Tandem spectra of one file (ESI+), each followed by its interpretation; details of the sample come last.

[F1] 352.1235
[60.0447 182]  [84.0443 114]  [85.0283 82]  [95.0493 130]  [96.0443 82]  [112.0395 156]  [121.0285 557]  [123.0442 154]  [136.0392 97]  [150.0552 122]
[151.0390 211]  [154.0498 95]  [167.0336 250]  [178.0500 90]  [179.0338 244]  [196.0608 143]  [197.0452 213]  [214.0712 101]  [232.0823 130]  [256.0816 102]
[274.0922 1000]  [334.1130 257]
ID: Level 3: related to the [M+H]+ ion of Aceneuramic acid, CC(=O)NC(C(O)CC(=O)C(=O)O)C(O)C(O)C(O)CO, with +C2H2O (+42.0106 Da). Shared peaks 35, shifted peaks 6. Likely C13H21NO10, observed as [M+H]+. Suggests an acetyl group added. Elutes at 6.7 min.
Fragment ions: 60.0447 C2H6NO+; 84.0443 C4H6NO+; 85.0283 C4H5O2+; 95.0493 C6H7O+; 96.0443 C5H6NO+; 112.0395 C5H6NO2+; 121.0285 C7H5O2+; 123.0442 C7H7O2+; 136.0392 C7H6NO2+; 150.0552 C8H8NO2+; 151.0390 C8H7O3+; 154.0498 C7H8NO3+; 167.0336 C8H7O4+; 178.0500 C9H8NO3+; 179.0338 C9H7O4+; 214.0712 C9H12NO5+; 232.0823 C9H14NO6+; 256.0816 C11H14NO6+ (loss of C2H8O4); 274.0922 C11H16NO7+ (loss of C2H6O3); 334.1130 C13H20NO9+ (loss of H2O)

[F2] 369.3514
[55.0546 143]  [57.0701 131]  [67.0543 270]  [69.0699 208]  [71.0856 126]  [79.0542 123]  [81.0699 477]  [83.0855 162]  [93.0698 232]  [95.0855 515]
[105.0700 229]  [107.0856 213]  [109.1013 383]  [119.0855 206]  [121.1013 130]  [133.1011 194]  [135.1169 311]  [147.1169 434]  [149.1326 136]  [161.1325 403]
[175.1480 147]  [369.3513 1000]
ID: Composition C27H45+; not identified further. Class: Steroids and steroid derivatives. Confidence 1.00. Elutes at 6.7 min.
Fragment ions: 55.0546 C4H7+; 57.0701 C4H9+; 67.0543 C5H7+; 69.0699 C5H9+; 71.0856 C5H11+; 79.0542 C6H7+; 81.0699 C6H9+; 83.0855 C6H11+; 93.0698 C7H9+; 95.0855 C7H11+; 105.0700 C8H9+; 107.0856 C8H11+; 109.1013 C8H13+; 119.0855 C9H11+; 121.1013 C9H13+; 133.1011 C10H13+; 135.1169 C10H15+; 147.1169 C11H15+; 149.1326 C11H17+; 161.1325 C12H17+; 175.1480 C13H19+; 369.3513 precursor

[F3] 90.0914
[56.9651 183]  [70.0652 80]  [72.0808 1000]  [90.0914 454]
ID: Ion C4H12NO+, likely [M+H]+ of C4H11NO; structure open. Class: Organonitrogen compounds. Confidence 1.00. Elutes at 6.7 min.
Fragment ions: 72.0808 C4H10N+ (loss of H2O); 90.0914 precursor
Possible structures for C4H11NO [M+H]+ (probability): Dimethylethanolamine, CN(C)CCO, p=50%; none of these, p=50%

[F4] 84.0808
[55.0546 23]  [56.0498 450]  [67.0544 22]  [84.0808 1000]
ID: Composition C5H10N+; not identified further. Confidence 1.00. Elutes at 6.7 min.
Fragment ions: 55.0546 C4H7+ (loss of CH3N); 56.0498 C3H6N+ (loss of C2H4); 67.0544 C5H7+ (loss of NH3); 84.0808 precursor

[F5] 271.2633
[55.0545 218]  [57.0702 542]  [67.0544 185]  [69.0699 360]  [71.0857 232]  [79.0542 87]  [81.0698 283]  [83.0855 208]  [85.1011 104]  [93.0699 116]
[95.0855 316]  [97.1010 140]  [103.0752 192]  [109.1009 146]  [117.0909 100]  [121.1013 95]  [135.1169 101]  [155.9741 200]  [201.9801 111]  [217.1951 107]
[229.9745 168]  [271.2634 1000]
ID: Ion C17H35O2+, likely [M+H]+ of C17H34O2; structure open. Class: Fatty Acyls. Confidence 0.98. Elutes at 6.7 min.
Fragment ions: 55.0545 C4H7+; 57.0702 C4H9+; 67.0544 C5H7+; 69.0699 C5H9+; 71.0857 C5H11+; 79.0542 C6H7+; 81.0698 C6H9+; 83.0855 C6H11+; 85.1011 C6H13+; 93.0699 C7H9+; 95.0855 C7H11+; 97.1010 C7H13+; 103.0752 C5H11O2+; 109.1009 C8H13+; 117.0909 C6H13O2+; 121.1013 C9H13+; 135.1169 C10H15+; 271.2634 precursor

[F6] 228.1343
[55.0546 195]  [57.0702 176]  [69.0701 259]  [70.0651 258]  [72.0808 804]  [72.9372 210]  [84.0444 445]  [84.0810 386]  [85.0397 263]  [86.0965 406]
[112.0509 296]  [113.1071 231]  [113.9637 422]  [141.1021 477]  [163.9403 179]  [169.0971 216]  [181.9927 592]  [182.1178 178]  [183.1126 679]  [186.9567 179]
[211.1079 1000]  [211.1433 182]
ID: Composition C10H18N3O3+; not identified further. Class: Carboxylic acids and derivatives. Confidence 0.99. Elutes at 6.7 min.
Fragment ions: 55.0546 C4H7+; 57.0702 C4H9+; 69.0701 C5H9+; 70.0651 C4H8N+; 72.0808 C4H10N+; 84.0444 C4H6NO+; 84.0810 C5H10N+; 85.0397 C3H5N2O+; 86.0965 C5H12N+; 112.0509 C4H6N3O+; 113.1071 C6H13N2+; 141.1021 C7H13N2O+ (loss of C3H5NO2); 169.0971 C8H13N2O2+ (loss of C2H5NO); 183.1126 C9H15N2O2+ (loss of CH3NO); 211.1079 C10H15N2O3+ (loss of NH3)
Possible structures for C10H17N3O3 [M+H]+ (probability): Cordycedipeptide A, CCC(C)C1NC(=O)C(CC(N)=O)NC1=O, p=10%; CC(C)C1NC(=O)C(CCC(N)=O)NC1=O (in silico), p=9%; CC(C)CC1NC(=O)C(CC(N)=O)NC1=O, p=7%; none of these, p=74%

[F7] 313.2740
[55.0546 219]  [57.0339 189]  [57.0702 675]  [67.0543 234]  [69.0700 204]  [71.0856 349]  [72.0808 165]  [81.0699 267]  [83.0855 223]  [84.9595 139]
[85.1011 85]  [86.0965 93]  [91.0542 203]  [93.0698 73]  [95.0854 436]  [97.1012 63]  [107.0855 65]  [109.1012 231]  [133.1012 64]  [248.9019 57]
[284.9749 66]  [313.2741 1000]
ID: Precursor ion composition C19H37O3+; no structure assigned. Elutes at 6.8 min.
Fragment ions: 55.0546 C4H7+; 57.0339 C3H5O+; 57.0702 C4H9+; 67.0543 C5H7+; 69.0700 C5H9+; 71.0856 C5H11+; 81.0699 C6H9+; 83.0855 C6H11+; 85.1011 C6H13+; 91.0542 C7H7+; 93.0698 C7H9+; 95.0854 C7H11+; 97.1012 C7H13+; 107.0855 C8H11+; 109.1012 C8H13+; 133.1012 C10H13+; 313.2741 precursor

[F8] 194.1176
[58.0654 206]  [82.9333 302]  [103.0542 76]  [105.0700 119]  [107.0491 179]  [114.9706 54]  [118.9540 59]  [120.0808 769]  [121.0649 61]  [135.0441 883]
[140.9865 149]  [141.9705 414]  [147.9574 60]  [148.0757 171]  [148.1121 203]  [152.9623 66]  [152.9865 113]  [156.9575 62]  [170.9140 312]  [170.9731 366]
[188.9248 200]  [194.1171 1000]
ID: Composition C11H16NO2+; not identified further. Confidence 0.99. Elutes at 6.8 min.
Fragment ions: 58.0654 C3H8N+; 103.0542 C8H7+ (loss of C3H9NO2); 105.0700 C8H9+ (loss of C3H7NO2); 107.0491 C7H7O+ (loss of C4H9NO); 120.0808 C8H10N+ (loss of C3H6O2); 121.0649 C8H9O+ (loss of C3H7NO); 135.0441 C8H7O2+ (loss of C3H9N); 148.0757 C9H10NO+ (loss of C2H6O); 148.1121 C10H14N+ (loss of CH2O2); 194.1171 precursor

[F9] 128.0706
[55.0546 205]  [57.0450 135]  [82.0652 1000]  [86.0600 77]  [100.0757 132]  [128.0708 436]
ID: Composition C6H10NO2+; not identified further. Confidence 1.00. Elutes at 6.8 min.
Fragment ions: 55.0546 C4H7+ (loss of C2H3NO2); 82.0652 C5H8N+ (loss of CH2O2); 86.0600 C4H8NO+ (loss of C2H2O); 100.0757 C5H10NO+ (loss of CO); 128.0708 precursor

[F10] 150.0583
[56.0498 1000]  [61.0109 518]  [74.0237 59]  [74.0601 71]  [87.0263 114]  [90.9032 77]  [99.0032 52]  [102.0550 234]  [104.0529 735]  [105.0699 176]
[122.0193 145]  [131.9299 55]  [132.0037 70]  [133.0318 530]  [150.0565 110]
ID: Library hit: Methionine; C5H11NO2S; [M+H]+; CSCCC(N)C(=O)O. Elutes at 6.8 min.
Fragment ions: 56.0498 C3H6N+ (loss of C2H6O2S); 61.0109 C2H5S+ (loss of C3H7NO2); 74.0237 C2H4NO2+ (loss of C3H8S); 74.0601 C3H8NO+ (loss of C2H4OS); 87.0263 C4H7S+ (loss of CH5NO2); 102.0550 C4H8NO2+ (loss of CH4S); 104.0529 C4H10NS+ (loss of CH2O2); 133.0318 C5H9O2S+ (loss of NH3)

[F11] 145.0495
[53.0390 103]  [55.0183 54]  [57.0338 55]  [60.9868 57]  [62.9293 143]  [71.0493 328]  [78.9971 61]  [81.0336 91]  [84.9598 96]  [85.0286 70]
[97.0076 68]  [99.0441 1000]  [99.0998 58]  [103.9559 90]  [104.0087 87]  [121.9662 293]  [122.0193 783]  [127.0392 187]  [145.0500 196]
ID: Composition C6H9O4+; not identified further. Confidence 0.99. Elutes at 6.8 min.
Fragment ions: 53.0390 C4H5+ (loss of C2H4O4); 55.0183 C3H3O+ (loss of C3H6O3); 57.0338 C3H5O+ (loss of C3H4O3); 71.0493 C4H7O+ (loss of C2H2O3); 81.0336 C5H5O+ (loss of CH2O2 + H2O); 85.0286 C4H5O2+ (loss of C2H4O2); 99.0441 C5H7O2+ (loss of CH2O2); 127.0392 C6H7O3+ (loss of H2O); 145.0500 precursor

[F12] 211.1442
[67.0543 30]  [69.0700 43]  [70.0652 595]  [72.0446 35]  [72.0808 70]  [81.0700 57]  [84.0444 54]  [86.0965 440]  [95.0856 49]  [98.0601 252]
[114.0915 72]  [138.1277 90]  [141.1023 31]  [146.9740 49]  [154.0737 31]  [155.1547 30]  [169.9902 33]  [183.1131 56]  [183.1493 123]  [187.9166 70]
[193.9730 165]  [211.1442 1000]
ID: Formula C11H18N2O2, ion [M+H]+. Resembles Cyclo(proline-leucine) (CC(C)CC1NC(=O)C2CCCN2C1=O) but not peak for peak; possibly an isomer. Elutes at 6.8 min.
Fragment ions: 70.0652 C4H8N+; 72.0446 C3H6NO+; 86.0965 C5H12N+; 98.0601 C5H8NO+; 114.0915 C6H12NO+ (loss of C5H7NO); 138.1277 C9H16N+ (loss of C2H3NO2); 155.1547 C9H19N2+ (loss of C2O2); 183.1493 C10H19N2O+ (loss of CO); 211.1442 precursor

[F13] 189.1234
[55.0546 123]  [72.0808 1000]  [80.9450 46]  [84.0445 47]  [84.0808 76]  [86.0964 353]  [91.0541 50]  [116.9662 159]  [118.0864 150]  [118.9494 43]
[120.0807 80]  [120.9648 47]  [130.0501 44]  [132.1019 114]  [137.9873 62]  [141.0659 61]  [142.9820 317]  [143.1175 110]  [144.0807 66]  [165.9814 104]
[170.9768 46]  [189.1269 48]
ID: Ion C8H17N2O3+, likely [M+H]+ of C8H16N2O3; structure open. Confidence 0.91. Elutes at 6.8 min.
Fragment ions: 55.0546 C4H7+; 72.0808 C4H10N+; 84.0445 C4H6NO+; 84.0808 C5H10N+; 86.0964 C5H12N+; 91.0541 C7H7+ (loss of CH10N2O3); 118.0864 C5H12NO2+ (loss of C3H5NO); 130.0501 C5H8NO3+ (loss of C3H9N); 132.1019 C6H14NO2+ (loss of C2H3NO); 141.0659 C6H9N2O2+ (loss of C2H8O); 143.1175 C7H15N2O+ (loss of CH2O2)

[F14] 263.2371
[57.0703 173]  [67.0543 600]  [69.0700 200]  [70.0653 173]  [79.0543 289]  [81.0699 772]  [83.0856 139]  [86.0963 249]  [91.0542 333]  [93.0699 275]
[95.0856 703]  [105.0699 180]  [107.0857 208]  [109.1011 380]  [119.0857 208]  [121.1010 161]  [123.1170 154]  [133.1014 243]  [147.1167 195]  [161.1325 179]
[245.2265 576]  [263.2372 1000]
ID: Level 4: C18H31O+. Elutes at 6.8 min.
Fragment ions: 57.0703 C4H9+; 67.0543 C5H7+; 69.0700 C5H9+; 79.0543 C6H7+; 81.0699 C6H9+; 83.0856 C6H11+; 91.0542 C7H7+; 93.0699 C7H9+; 95.0856 C7H11+; 105.0699 C8H9+; 107.0857 C8H11+; 109.1011 C8H13+; 119.0857 C9H11+; 121.1010 C9H13+; 123.1170 C9H15+; 133.1014 C10H13+; 147.1167 C11H15+; 161.1325 C12H17+; 245.2265 C18H29+ (loss of H2O); 263.2372 precursor

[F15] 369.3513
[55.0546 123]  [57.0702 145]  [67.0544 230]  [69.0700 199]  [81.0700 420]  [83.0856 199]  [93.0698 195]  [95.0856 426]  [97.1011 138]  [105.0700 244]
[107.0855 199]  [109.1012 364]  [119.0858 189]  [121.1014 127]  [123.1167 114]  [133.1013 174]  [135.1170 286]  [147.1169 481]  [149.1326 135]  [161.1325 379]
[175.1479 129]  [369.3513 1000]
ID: Composition C27H45+; not identified further. Class: Steroids and steroid derivatives. Confidence 1.00. Elutes at 6.9 min.
Fragment ions: 55.0546 C4H7+; 57.0702 C4H9+; 67.0544 C5H7+; 69.0700 C5H9+; 81.0700 C6H9+; 83.0856 C6H11+; 93.0698 C7H9+; 95.0856 C7H11+; 97.1011 C7H13+; 105.0700 C8H9+; 107.0855 C8H11+; 109.1012 C8H13+; 119.0858 C9H11+; 121.1014 C9H13+; 123.1167 C9H15+; 133.1013 C10H13+; 135.1170 C10H15+; 147.1169 C11H15+; 149.1326 C11H17+; 161.1325 C12H17+; 175.1479 C13H19+; 369.3513 precursor

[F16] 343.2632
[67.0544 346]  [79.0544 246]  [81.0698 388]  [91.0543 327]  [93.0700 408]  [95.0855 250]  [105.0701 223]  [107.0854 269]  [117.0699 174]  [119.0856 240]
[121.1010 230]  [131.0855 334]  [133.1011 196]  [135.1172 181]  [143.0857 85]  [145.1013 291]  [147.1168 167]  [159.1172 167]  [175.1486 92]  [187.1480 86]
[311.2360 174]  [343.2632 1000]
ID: The ion is best explained as C23H35O2+. Elutes at 6.9 min.
Fragment ions: 67.0544 C5H7+; 79.0544 C6H7+; 81.0698 C6H9+; 91.0543 C7H7+; 93.0700 C7H9+; 95.0855 C7H11+; 105.0701 C8H9+; 107.0854 C8H11+; 117.0699 C9H9+; 119.0856 C9H11+; 121.1010 C9H13+; 131.0855 C10H11+; 133.1011 C10H13+; 135.1172 C10H15+; 143.0857 C11H11+; 145.1013 C11H13+; 147.1168 C11H15+; 159.1172 C12H15+; 175.1486 C13H19+; 187.1480 C14H19+; 311.2360 C22H31O+ (loss of CH4O); 343.2632 precursor

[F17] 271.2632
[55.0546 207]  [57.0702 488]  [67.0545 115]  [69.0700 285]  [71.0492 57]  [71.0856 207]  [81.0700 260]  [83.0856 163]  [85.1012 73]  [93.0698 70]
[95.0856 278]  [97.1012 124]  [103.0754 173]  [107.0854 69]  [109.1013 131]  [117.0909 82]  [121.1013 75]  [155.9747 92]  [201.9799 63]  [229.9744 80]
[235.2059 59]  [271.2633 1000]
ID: Ion C17H35O2+, likely [M+H]+ of C17H34O2; structure open. Class: Fatty Acyls. Confidence 0.98. Elutes at 6.9 min.
Fragment ions: 55.0546 C4H7+; 57.0702 C4H9+; 67.0545 C5H7+; 69.0700 C5H9+; 71.0492 C4H7O+; 71.0856 C5H11+; 81.0700 C6H9+; 83.0856 C6H11+; 85.1012 C6H13+; 93.0698 C7H9+; 95.0856 C7H11+; 97.1012 C7H13+; 103.0754 C5H11O2+; 107.0854 C8H11+; 109.1013 C8H13+; 117.0909 C6H13O2+; 121.1013 C9H13+; 271.2633 precursor

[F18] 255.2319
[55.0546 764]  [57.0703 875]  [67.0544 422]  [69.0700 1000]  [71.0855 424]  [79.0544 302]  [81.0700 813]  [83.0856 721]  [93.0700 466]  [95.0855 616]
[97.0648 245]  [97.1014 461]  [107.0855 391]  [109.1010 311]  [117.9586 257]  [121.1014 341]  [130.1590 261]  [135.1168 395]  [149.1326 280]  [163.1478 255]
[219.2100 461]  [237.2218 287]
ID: Composition C16H31O2+; not identified further. Confidence 1.00. Elutes at 6.9 min.
Fragment ions: 55.0546 C4H7+; 57.0703 C4H9+; 67.0544 C5H7+; 69.0700 C5H9+; 71.0855 C5H11+; 79.0544 C6H7+; 81.0700 C6H9+; 83.0856 C6H11+; 93.0700 C7H9+; 95.0855 C7H11+; 97.0648 C6H9O+; 97.1014 C7H13+; 107.0855 C8H11+; 109.1010 C8H13+; 121.1014 C9H13+; 135.1168 C10H15+; 219.2100 C16H27+ (loss of 2 H2O); 237.2218 C16H29O+ (loss of H2O)

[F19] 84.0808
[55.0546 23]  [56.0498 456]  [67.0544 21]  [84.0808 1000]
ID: Composition C5H10N+; not identified further. Confidence 1.00. Elutes at 6.9 min.
Fragment ions: 55.0546 C4H7+ (loss of CH3N); 56.0498 C3H6N+ (loss of C2H4); 67.0544 C5H7+ (loss of NH3); 84.0808 precursor
Possible structures (probability): Prolinol, OCC1CCCN1 as [M+H-H2O]+, p=15%; piperidin-3-ol, OC1CCCNC1 as [M+H-H2O]+, p=10%; Tetrahydropyridine, C1=CNCCC1 as [M+H]+, p=5%; none of these, p=70%

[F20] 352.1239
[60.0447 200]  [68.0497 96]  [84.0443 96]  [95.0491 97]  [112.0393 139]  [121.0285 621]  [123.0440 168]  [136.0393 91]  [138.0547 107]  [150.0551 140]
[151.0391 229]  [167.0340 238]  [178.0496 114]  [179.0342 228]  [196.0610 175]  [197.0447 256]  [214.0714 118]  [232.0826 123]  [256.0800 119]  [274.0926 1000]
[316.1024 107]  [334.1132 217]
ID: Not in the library, but it fragments like Aceneuramic acid (CC(=O)NC(C(O)CC(=O)C(=O)O)C(O)C(O)C(O)CO) offset by +42.0106 = +C2H2O. (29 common, 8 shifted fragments) Likely C13H21NO10, observed as [M+H]+. Reads as an acetyl group added. Treat the relationship as a lead only. Elutes at 6.9 min.
Fragment ions: 60.0447 C2H6NO+; 68.0497 C4H6N+; 84.0443 C4H6NO+; 95.0491 C6H7O+; 112.0393 C5H6NO2+; 121.0285 C7H5O2+; 123.0440 C7H7O2+; 136.0393 C7H6NO2+; 138.0547 C7H8NO2+; 150.0551 C8H8NO2+; 151.0391 C8H7O3+; 167.0340 C8H7O4+; 178.0496 C9H8NO3+; 179.0342 C9H7O4+; 214.0714 C9H12NO5+; 232.0826 C9H14NO6+; 274.0926 C11H16NO7+ (loss of C2H6O3); 316.1024 C13H18NO8+ (loss of 2 H2O); 334.1132 C13H20NO9+ (loss of H2O)

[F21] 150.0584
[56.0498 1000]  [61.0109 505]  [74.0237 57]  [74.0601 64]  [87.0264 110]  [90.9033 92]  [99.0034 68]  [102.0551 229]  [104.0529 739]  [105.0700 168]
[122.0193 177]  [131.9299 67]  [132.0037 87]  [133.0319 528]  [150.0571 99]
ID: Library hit: Methionine; C5H11NO2S; [M+H]+; CSCCC(N)C(=O)O. Isomers are not excluded. Elutes at 7.0 min.
Fragment ions: 56.0498 C3H6N+ (loss of C2H6O2S); 61.0109 C2H5S+ (loss of C3H7NO2); 74.0237 C2H4NO2+ (loss of C3H8S); 74.0601 C3H8NO+ (loss of C2H4OS); 87.0264 C4H7S+ (loss of CH5NO2); 102.0551 C4H8NO2+ (loss of CH4S); 104.0529 C4H10NS+ (loss of CH2O2); 133.0319 C5H9O2S+ (loss of NH3); 150.0571 precursor

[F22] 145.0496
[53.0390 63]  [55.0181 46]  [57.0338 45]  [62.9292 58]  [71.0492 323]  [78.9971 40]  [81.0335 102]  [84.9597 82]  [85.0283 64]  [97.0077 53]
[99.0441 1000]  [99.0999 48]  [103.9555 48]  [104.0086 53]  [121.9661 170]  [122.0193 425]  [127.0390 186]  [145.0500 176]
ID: Composition C6H9O4+; not identified further. Confidence 1.00. Elutes at 7.0 min.
Fragment ions: 53.0390 C4H5+ (loss of C2H4O4); 55.0181 C3H3O+ (loss of C3H6O3); 57.0338 C3H5O+ (loss of C3H4O3); 71.0492 C4H7O+ (loss of C2H2O3); 81.0335 C5H5O+ (loss of CH2O2 + H2O); 85.0283 C4H5O2+ (loss of C2H4O2); 99.0441 C5H7O2+ (loss of CH2O2); 127.0390 C6H7O3+ (loss of H2O); 145.0500 precursor

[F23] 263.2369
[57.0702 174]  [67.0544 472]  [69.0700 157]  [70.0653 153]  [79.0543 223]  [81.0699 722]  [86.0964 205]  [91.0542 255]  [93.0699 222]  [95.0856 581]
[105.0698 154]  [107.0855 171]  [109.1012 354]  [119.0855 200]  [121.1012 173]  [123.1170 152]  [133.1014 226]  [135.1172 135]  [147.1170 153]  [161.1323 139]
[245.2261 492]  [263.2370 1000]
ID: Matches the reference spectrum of 2,4,6-Tri-tert-butylphenol. Formula C18H30O, ion [M+H]+, structure CC(C)(C)c1cc(C(C)(C)C)c(O)c(C(C)(C)C)c1. Elutes at 7.0 min.
Fragment ions: 57.0702 C4H9+; 67.0544 C5H7+; 69.0700 C5H9+; 79.0543 C6H7+; 81.0699 C6H9+; 91.0542 C7H7+; 93.0699 C7H9+; 95.0856 C7H11+; 105.0698 C8H9+; 107.0855 C8H11+; 109.1012 C8H13+; 119.0855 C9H11+; 121.1012 C9H13+; 123.1170 C9H15+; 133.1014 C10H13+; 135.1172 C10H15+; 147.1170 C11H15+; 161.1323 C12H17+; 245.2261 C18H29+ (loss of H2O); 263.2370 precursor

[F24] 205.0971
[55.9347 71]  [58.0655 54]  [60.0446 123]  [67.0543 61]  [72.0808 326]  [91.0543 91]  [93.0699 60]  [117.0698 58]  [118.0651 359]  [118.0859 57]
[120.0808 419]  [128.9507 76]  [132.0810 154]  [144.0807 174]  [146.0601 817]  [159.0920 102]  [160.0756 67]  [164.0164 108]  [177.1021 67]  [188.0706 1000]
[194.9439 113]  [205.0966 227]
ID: Level 3: C11H12N2O2 | [M+H]+ | Tryptophan or isomer | c1ccc2[nH]cc(CC(N)C(=O)O)c2c1. Elutes at 7.0 min.
Fragment ions: 91.0543 C7H7+; 117.0698 C9H9+ (loss of C2H4N2O2); 118.0651 C8H8N+ (loss of C3H5NO2); 132.0810 C9H10N+ (loss of C2H3NO2); 144.0807 C10H10N+ (loss of CH3NO2); 146.0601 C9H8NO+ (loss of C2H5NO); 159.0920 C10H11N2+ (loss of CH2O2); 160.0756 C10H10NO+ (loss of CH3NO); 188.0706 C11H10NO2+ (loss of NH3); 205.0966 precursor

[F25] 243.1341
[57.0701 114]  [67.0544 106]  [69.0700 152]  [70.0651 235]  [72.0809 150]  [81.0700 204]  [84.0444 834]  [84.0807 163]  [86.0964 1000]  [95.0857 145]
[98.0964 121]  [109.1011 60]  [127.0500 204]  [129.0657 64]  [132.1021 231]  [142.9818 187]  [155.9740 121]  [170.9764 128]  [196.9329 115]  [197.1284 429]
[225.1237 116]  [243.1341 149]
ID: Ion C11H19N2O4+, likely [M+H]+ of C11H18N2O4; structure open. Confidence 0.82. Elutes at 7.0 min.
Fragment ions: 57.0701 C4H9+; 67.0544 C5H7+; 69.0700 C5H9+; 70.0651 C4H8N+; 72.0809 C4H10N+; 81.0700 C6H9+; 84.0444 C4H6NO+; 84.0807 C5H10N+; 86.0964 C5H12N+; 95.0857 C7H11+; 98.0964 C6H12N+; 109.1011 C8H13+; 127.0500 C5H7N2O2+; 129.0657 C5H9N2O2+; 132.1021 C6H14NO2+; 197.1284 C10H17N2O2+ (loss of CH2O2); 225.1237 C11H17N2O3+ (loss of H2O); 243.1341 precursor
Possible structures for C11H18N2O4 [M+H]+ (probability): 3-(5-butan-2-yl-3,6-dioxopiperazin-2-yl)propanoic acid, CCC(C)C1NC(=O)C(CCC(=O)O)NC1=O, p=7%; CC(C)CC1NC(=O)C(CCC(=O)O)NC1=O, p=3%; none of these, p=90%

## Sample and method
Organism: Mus musculus
Instrument: Q Exactive
Study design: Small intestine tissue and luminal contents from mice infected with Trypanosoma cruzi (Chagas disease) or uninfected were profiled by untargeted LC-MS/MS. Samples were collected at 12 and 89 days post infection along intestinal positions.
Health: Chagas disease
Time: 89 days post infection
Treatment: Trypanosoma cruzi infection
Method: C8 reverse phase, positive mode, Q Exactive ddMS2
Distance from anus: 50 cm
Setting: duodenum
Material: small intestine tissue
Data set: Mice GIMap Small-Intestine Positive
